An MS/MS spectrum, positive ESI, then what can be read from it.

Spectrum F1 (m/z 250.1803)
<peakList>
  <peak mass="250.1799" abundance="100" ann="C15H24NO2+ precursor"/>
  <peak mass="150.1279" abundance="47" ann="C10H16N+"/>
  <peak mass="59.0497" abundance="33" ann="C3H7O+"/>
  <peak mass="193.0863" abundance="13"/>
  <peak mass="101.0597" abundance="13" ann="C5H9O2+"/>
  <peak mass="191.1071" abundance="11" ann="C12H15O2+"/>
  <peak mass="220.9649" abundance="9"/>
  <peak mass="149.0958" abundance="7" ann="C10H13O+"/>
  <peak mass="81.0042" abundance="7"/>
  <peak mass="226.9555" abundance="6"/>
  <peak mass="55.0549" abundance="5" ann="C4H7+"/>
  <peak mass="53.0032" abundance="4" ann="C3HO+"/>
</peakList>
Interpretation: Ion formula C15H24NO2+; adduct and structure open. Estimated probability 0.99. Elutes at 2.8 min.

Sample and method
Sample origin: Rattus norvegicus
MS platform: maXis
Material: feces
Method: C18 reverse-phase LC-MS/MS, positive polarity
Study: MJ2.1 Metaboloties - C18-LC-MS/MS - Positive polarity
